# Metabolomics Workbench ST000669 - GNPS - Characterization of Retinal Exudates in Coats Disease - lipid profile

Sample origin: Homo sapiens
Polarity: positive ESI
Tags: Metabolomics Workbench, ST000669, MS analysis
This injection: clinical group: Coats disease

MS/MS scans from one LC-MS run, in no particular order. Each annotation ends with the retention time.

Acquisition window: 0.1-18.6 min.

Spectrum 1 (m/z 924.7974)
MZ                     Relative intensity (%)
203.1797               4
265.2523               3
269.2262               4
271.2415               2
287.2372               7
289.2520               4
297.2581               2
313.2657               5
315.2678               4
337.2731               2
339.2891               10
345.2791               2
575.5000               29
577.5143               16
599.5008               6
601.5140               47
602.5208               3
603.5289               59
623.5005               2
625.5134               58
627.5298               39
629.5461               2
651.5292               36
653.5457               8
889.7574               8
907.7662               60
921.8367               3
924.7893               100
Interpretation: The ion is best explained as C59H106NO6+. Eluted at 10.3 min.
Peak formulas, by exact mass: 203.1797 C15H23+; 265.2523 C18H33O+; 269.2262 C20H29+; 287.2372 C20H31O+; 289.2520 C20H33O+; 315.2678 C22H35O+; 339.2891 C21H39O3+; 575.5000 C37H67O4+; 577.5143 C37H69O4+; 599.5008 C39H67O4+; 627.5298 C41H71O4+; 653.5457 C43H73O4+; 889.7574 C59H101O5+ (H2O + NH3 lost)

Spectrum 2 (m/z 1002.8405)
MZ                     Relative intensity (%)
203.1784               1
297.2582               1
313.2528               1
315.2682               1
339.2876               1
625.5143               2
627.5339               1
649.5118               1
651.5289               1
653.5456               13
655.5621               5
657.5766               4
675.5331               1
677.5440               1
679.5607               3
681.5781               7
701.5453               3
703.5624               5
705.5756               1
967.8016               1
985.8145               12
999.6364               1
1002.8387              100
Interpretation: Lipid: TG 62:9 (C65H108O6, [M+NH4]+). Eluted at 10.6 min.
Peak formulas, by exact mass: 203.1784 C15H23+; 297.2582 C22H33+; 313.2528 C22H33O+; 315.2682 C22H35O+; 339.2876 C21H39O3+; 625.5143 C41H69O4+; 627.5339 C41H71O4+; 653.5456 C43H73O4+; 655.5621 C43H75O4+; 657.5766 C43H77O4+; 675.5331 C45H71O4+; 679.5607 C45H75O4+; 681.5781 C45H77O4+; 701.5453 C47H73O4+; 703.5624 C47H75O4+; 985.8145 C65H109O6+ (NH3 lost); 1002.8387 precursor

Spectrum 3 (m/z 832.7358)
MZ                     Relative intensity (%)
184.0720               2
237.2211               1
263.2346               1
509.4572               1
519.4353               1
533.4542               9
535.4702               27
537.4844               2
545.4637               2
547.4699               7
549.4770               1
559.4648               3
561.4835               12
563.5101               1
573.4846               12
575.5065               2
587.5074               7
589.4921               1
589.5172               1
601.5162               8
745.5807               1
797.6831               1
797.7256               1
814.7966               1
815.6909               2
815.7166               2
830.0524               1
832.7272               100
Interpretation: [M+NH4]+ of TG 49:3, C52H94O6 (rule-based lipid annotation). Eluted at 10.0 min.
Peak formulas, by exact mass: 533.4542 C34H61O4+; 535.4702 C34H63O4+; 537.4844 C34H65O4+; 547.4699 C35H63O4+; 561.4835 C36H65O4+; 573.4846 C37H65O4+; 575.5065 C37H67O4+; 587.5074 C38H67O4+; 589.5172 C38H69O4+; 601.5162 C39H69O4+; 815.7166 C52H95O6+ (NH3 lost)

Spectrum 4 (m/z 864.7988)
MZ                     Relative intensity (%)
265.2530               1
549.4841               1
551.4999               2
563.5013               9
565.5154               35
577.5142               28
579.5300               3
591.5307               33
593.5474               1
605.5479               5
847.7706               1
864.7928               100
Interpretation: Lipid: TG 51:1 (C54H102O6, [M+NH4]+). Eluted at 10.7 min.
Peak formulas, by exact mass: 551.4999 C35H67O4+; 563.5013 C36H67O4+; 565.5154 C36H69O4+; 579.5300 C37H71O4+; 591.5307 C38H71O4+; 605.5479 C39H73O4+; 864.7928 precursor

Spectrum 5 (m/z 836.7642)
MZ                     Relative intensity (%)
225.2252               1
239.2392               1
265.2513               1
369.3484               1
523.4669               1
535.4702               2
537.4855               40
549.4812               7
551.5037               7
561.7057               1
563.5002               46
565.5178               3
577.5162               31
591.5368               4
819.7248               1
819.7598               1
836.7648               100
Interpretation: [M+NH4]+ of TG 49:1, C52H98O6 (rule-based lipid annotation). Eluted at 10.5 min.
Peak formulas, by exact mass: 537.4855 C34H65O4+; 551.5037 C35H67O4+; 563.5002 C36H67O4+; 565.5178 C36H69O4+; 577.5162 C37H69O4+; 591.5368 C38H71O4+; 836.7648 precursor

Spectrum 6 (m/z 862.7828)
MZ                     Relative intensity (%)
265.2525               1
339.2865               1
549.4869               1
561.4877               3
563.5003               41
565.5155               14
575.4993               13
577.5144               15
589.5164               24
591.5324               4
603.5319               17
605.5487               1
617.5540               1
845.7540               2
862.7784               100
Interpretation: [M+NH4]+ of TG 51:2, C54H100O6 (rule-based lipid annotation). Eluted at 10.5 min.
Peak formulas, by exact mass: 561.4877 C36H65O4+; 563.5003 C36H67O4+; 565.5155 C36H69O4+; 575.4993 C37H67O4+; 577.5144 C37H69O4+; 589.5164 C38H69O4+; 591.5324 C38H71O4+; 603.5319 C39H71O4+; 845.7540 C54H101O6+ (NH3 lost); 862.7784 precursor

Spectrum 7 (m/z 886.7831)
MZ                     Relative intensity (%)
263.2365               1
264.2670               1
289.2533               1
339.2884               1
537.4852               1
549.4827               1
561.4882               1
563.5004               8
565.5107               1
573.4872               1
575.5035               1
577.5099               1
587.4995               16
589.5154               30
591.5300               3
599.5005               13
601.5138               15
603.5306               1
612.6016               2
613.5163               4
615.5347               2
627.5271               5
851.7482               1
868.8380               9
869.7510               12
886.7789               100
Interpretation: Ion formula C56H104NO6+; adduct and structure open. Likely class: Glycerolipids. (p = 1.00). Eluted at 10.3 min.
Peak formulas, by exact mass: 264.2670 C18H34N+; 563.5004 C36H67O4+; 587.4995 C38H67O4+; 589.5154 C38H69O4+; 591.5300 C38H71O4+; 599.5005 C39H67O4+; 603.5306 C39H71O4+; 613.5163 C40H69O4+; 615.5347 C40H71O4+; 886.7789 precursor

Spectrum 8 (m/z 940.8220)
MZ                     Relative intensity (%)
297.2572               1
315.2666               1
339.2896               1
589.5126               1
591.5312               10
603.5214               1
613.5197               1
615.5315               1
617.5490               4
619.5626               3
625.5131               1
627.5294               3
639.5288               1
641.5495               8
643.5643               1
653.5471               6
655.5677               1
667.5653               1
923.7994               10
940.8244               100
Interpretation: C60H110NO6+; most likely C60H106O6 as [M+NH4]+. No structure assigned. Likely class: Glycerolipids. (p = 0.98). Eluted at 10.6 min.
Peak formulas, by exact mass: 297.2572 C22H33+; 315.2666 C22H35O+; 339.2896 C21H39O3+; 591.5312 C38H71O4+; 613.5197 C40H69O4+; 615.5315 C40H71O4+; 617.5490 C40H73O4+; 619.5626 C40H75O4+; 641.5495 C42H73O4+; 643.5643 C42H75O4+; 653.5471 C43H73O4+; 655.5677 C43H75O4+; 667.5653 C44H75O4+; 923.7994 C60H107O6+ (NH3 lost); 940.8244 precursor

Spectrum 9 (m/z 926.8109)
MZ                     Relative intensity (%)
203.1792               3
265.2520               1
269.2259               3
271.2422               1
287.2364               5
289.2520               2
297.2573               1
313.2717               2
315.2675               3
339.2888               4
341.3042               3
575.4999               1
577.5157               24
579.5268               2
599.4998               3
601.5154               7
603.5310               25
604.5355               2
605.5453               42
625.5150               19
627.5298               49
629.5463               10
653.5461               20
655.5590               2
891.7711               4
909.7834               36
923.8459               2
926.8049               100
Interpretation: triacylglycerol; TG 56:5; C59H104O6; [M+NH4]+. Eluted at 10.6 min.
Peak formulas, by exact mass: 203.1792 C15H23+; 269.2259 C20H29+; 287.2364 C20H31O+; 289.2520 C20H33O+; 313.2717 C19H37O3+; 315.2675 C22H35O+; 339.2888 C21H39O3+; 341.3042 C21H41O3+; 577.5157 C37H69O4+; 599.4998 C39H67O4+; 601.5154 C39H69O4+; 603.5310 C39H71O4+; 625.5150 C41H69O4+; 627.5298 C41H71O4+; 629.5463 C41H73O4+; 653.5461 C43H73O4+; 909.7834 C59H105O6+ (NH3 lost)

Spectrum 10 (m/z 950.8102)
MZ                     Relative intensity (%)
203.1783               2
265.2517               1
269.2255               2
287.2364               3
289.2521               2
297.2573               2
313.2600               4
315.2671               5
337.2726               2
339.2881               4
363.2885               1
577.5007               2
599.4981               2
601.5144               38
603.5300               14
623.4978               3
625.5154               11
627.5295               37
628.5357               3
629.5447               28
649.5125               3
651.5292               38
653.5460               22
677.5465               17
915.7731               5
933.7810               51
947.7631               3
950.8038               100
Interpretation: Level 4: C61H108NO6+. Eluted at 10.4 min.
Peak formulas, by exact mass: 203.1783 C15H23+; 287.2364 C20H31O+; 289.2521 C20H33O+; 297.2573 C22H33+; 315.2671 C22H35O+; 339.2881 C21H39O3+; 601.5144 C39H69O4+; 603.5300 C39H71O4+; 625.5154 C41H69O4+; 653.5460 C43H73O4+; 677.5465 C45H73O4+; 915.7731 C61H103O5+ (H2O + NH3 lost)

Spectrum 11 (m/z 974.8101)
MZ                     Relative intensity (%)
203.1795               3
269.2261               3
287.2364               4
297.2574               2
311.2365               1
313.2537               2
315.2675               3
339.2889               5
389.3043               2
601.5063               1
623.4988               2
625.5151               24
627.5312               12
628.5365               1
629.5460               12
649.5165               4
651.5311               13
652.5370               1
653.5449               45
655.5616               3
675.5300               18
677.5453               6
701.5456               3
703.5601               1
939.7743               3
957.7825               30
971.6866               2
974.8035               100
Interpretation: The ion is best explained as C63H108NO6+. Eluted at 10.3 min.
Peak formulas, by exact mass: 203.1795 C15H23+; 269.2261 C20H29+; 287.2364 C20H31O+; 315.2675 C22H35O+; 339.2889 C21H39O3+; 389.3043 C25H41O3+; 625.5151 C41H69O4+; 627.5312 C41H71O4+; 629.5460 C41H73O4+; 649.5165 C43H69O4+; 651.5311 C43H71O4+; 655.5616 C43H75O4+; 675.5300 C45H71O4+; 677.5453 C45H73O4+; 701.5456 C47H73O4+; 939.7743 C63H103O5+ (H2O + NH3 lost)

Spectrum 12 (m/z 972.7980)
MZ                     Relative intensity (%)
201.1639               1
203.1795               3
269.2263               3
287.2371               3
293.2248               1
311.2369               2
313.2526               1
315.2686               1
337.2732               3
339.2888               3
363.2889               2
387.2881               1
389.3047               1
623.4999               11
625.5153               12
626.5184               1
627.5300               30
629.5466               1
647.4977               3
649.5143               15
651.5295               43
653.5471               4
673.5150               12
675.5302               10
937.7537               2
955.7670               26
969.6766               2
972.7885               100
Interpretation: The ion is best explained as C63H106NO6+. Eluted at 10.1 min.
Peak formulas, by exact mass: 203.1795 C15H23+; 269.2263 C20H29+; 287.2371 C20H31O+; 311.2369 C22H31O+; 337.2732 C21H37O3+; 339.2888 C21H39O3+; 623.4999 C41H67O4+; 625.5153 C41H69O4+; 627.5300 C41H71O4+; 649.5143 C43H69O4+; 651.5295 C43H71O4+; 653.5471 C43H73O4+; 673.5150 C45H69O4+; 675.5302 C45H71O4+

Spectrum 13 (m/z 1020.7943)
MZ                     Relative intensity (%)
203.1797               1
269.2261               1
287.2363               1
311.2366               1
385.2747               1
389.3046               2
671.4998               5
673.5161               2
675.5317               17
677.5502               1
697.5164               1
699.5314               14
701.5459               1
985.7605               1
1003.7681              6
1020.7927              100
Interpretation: C67H106NO6+; most likely C67H102O6 as [M+NH4]+. No structure assigned. Likely class: Glycerolipids. (p = 0.96). Eluted at 10.0 min.
Peak formulas, by exact mass: 203.1797 C15H23+; 269.2261 C20H29+; 287.2363 C20H31O+; 311.2366 C22H31O+; 385.2747 C25H37O3+; 389.3046 C25H41O3+; 671.4998 C45H67O4+; 673.5161 C45H69O4+; 675.5317 C45H71O4+; 697.5164 C47H69O4+; 699.5314 C47H71O4+; 985.7605 C67H101O5+ (H2O + NH3 lost); 1003.7681 C67H103O6+ (NH3 lost); 1020.7927 precursor

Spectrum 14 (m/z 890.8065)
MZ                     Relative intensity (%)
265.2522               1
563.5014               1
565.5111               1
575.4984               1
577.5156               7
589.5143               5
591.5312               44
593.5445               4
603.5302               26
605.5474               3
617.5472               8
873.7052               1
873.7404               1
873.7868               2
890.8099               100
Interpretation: C56H108NO6+; most likely C56H104O6 as [M+NH4]+. No structure assigned. Likely class: Glycerolipids. (p = 1.00). Eluted at 10.8 min.
Peak formulas, by exact mass: 577.5156 C37H69O4+; 589.5143 C38H69O4+; 591.5312 C38H71O4+; 603.5302 C39H71O4+; 605.5474 C39H73O4+; 617.5472 C40H73O4+; 890.8099 precursor

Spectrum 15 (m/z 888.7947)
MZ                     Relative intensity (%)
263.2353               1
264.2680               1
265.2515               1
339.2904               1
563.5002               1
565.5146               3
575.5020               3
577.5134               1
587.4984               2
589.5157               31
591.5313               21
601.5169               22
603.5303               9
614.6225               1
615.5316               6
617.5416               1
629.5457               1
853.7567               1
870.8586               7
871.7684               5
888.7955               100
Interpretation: [M+NH4]+ of TG 53:3, C56H102O6 (rule-based lipid annotation). Eluted at 10.5 min.
Peak formulas, by exact mass: 565.5146 C36H69O4+; 575.5020 C37H67O4+; 589.5157 C38H69O4+; 591.5313 C38H71O4+; 601.5169 C39H69O4+; 603.5303 C39H71O4+; 615.5316 C40H71O4+; 871.7684 C56H103O6+ (NH3 lost); 888.7955 precursor

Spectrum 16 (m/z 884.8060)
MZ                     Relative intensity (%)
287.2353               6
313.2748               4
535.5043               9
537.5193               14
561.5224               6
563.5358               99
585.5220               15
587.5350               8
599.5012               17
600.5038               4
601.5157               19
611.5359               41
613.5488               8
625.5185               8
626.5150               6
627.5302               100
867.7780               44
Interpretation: C57H106NO5+; most likely C57H102O5 as [M+NH4]+. No structure assigned. (p = 0.96). Eluted at 10.7 min.
Peak formulas, by exact mass: 287.2353 C20H31O+; 535.5043 C35H67O3+; 561.5224 C37H69O3+; 563.5358 C37H71O3+; 585.5220 C39H69O3+; 587.5350 C39H71O3+; 599.5012 C39H67O4+; 601.5157 C39H69O4+; 611.5359 C41H71O3+; 627.5302 C41H71O4+; 867.7780 C57H103O5+ (NH3 lost)

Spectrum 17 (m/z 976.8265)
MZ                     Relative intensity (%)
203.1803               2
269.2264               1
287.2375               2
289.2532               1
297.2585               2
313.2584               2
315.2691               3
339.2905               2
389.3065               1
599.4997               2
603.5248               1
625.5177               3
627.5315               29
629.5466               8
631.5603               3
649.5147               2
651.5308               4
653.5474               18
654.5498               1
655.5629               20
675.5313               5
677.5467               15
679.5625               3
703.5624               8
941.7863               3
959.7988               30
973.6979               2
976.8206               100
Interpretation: Level 4: C63H110NO6+. Eluted at 10.5 min.
Peak formulas, by exact mass: 203.1803 C15H23+; 287.2375 C20H31O+; 297.2585 C22H33+; 315.2691 C22H35O+; 339.2905 C21H39O3+; 599.4997 C39H67O4+; 625.5177 C41H69O4+; 627.5315 C41H71O4+; 629.5466 C41H73O4+; 649.5147 C43H69O4+; 651.5308 C43H71O4+; 653.5474 C43H73O4+; 655.5629 C43H75O4+; 675.5313 C45H71O4+; 677.5467 C45H73O4+; 679.5625 C45H75O4+; 703.5624 C47H75O4+

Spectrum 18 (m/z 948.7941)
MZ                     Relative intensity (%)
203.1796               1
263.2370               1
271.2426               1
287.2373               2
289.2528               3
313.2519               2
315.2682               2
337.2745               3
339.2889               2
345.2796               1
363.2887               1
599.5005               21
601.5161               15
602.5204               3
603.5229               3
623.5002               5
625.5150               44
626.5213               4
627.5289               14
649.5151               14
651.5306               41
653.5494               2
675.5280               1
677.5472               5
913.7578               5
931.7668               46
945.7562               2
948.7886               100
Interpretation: The ion is best explained as C61H106NO6+. Eluted at 10.2 min.
Peak formulas, by exact mass: 289.2528 C20H33O+; 313.2519 C22H33O+; 315.2682 C22H35O+; 337.2745 C21H37O3+; 599.5005 C39H67O4+; 601.5161 C39H69O4+; 623.5002 C41H67O4+; 625.5150 C41H69O4+; 649.5151 C43H69O4+; 651.5306 C43H71O4+; 653.5494 C43H73O4+; 677.5472 C45H73O4+; 913.7578 C61H101O5+ (H2O + NH3 lost)

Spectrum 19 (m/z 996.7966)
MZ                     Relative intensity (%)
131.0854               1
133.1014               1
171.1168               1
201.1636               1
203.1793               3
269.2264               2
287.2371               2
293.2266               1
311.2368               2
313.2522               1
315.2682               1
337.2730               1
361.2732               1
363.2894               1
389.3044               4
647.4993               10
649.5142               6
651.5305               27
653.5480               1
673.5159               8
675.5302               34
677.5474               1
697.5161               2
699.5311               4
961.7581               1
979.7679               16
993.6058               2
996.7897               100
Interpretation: Level 3: TG 62:12 | C65H102O6 | [M+NH4]+. Eluted at 10.1 min.
Peak formulas, by exact mass: 203.1793 C15H23+; 269.2264 C20H29+; 287.2371 C20H31O+; 311.2368 C22H31O+; 361.2732 C23H37O3+; 389.3044 C25H41O3+; 647.4993 C43H67O4+; 649.5142 C43H69O4+; 651.5305 C43H71O4+; 673.5159 C45H69O4+; 675.5302 C45H71O4+; 677.5474 C45H73O4+; 697.5161 C47H69O4+; 699.5311 C47H71O4+; 961.7581 C65H101O5+ (H2O + NH3 lost); 979.7679 C65H103O6+ (NH3 lost)

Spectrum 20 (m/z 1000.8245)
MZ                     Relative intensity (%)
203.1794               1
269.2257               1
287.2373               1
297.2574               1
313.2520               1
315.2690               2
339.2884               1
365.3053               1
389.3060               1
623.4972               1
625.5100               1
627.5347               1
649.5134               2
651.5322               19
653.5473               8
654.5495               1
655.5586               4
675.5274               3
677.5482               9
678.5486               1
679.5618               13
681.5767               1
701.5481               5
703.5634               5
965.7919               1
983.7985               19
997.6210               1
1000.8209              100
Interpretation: The ion is best explained as C65H110NO6+. Eluted at 10.3 min.
Peak formulas, by exact mass: 203.1794 C15H23+; 287.2373 C20H31O+; 297.2574 C22H33+; 313.2520 C22H33O+; 315.2690 C22H35O+; 389.3060 C25H41O3+; 627.5347 C41H71O4+; 651.5322 C43H71O4+; 653.5473 C43H73O4+; 677.5482 C45H73O4+; 679.5618 C45H75O4+; 681.5767 C45H77O4+; 701.5481 C47H73O4+; 703.5634 C47H75O4+; 965.7919 C65H105O5+ (H2O + NH3 lost)

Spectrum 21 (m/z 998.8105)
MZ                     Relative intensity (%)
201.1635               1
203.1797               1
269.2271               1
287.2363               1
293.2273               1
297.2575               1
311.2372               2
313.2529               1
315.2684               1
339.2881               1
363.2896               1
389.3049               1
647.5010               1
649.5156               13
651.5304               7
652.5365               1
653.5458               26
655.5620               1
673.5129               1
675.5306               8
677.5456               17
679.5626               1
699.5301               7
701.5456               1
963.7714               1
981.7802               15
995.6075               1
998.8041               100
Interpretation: Precursor ion composition C65H108NO6+; no structure assigned. Eluted at 10.2 min.
Peak formulas, by exact mass: 203.1797 C15H23+; 311.2372 C22H31O+; 315.2684 C22H35O+; 339.2881 C21H39O3+; 363.2896 C23H39O3+; 389.3049 C25H41O3+; 649.5156 C43H69O4+; 651.5304 C43H71O4+; 653.5458 C43H73O4+; 655.5620 C43H75O4+; 675.5306 C45H71O4+; 677.5456 C45H73O4+; 699.5301 C47H71O4+; 701.5456 C47H73O4+

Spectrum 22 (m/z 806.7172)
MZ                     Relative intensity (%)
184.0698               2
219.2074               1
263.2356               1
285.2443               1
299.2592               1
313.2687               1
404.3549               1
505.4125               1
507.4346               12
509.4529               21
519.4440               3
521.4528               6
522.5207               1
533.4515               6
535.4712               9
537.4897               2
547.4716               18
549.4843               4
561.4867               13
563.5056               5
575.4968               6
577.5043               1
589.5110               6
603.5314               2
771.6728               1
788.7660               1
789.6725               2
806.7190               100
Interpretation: Ion formula C50H96NO6+; adduct and structure open. Likely class: Glycerolipids. (p = 1.00). Eluted at 10.0 min.
Peak formulas, by exact mass: 263.2356 C18H31O+; 509.4529 C32H61O4+; 519.4440 C33H59O4+; 521.4528 C33H61O4+; 535.4712 C34H63O4+; 537.4897 C34H65O4+; 547.4716 C35H63O4+; 549.4843 C35H65O4+; 561.4867 C36H65O4+; 563.5056 C36H67O4+; 603.5314 C39H71O4+; 806.7190 precursor
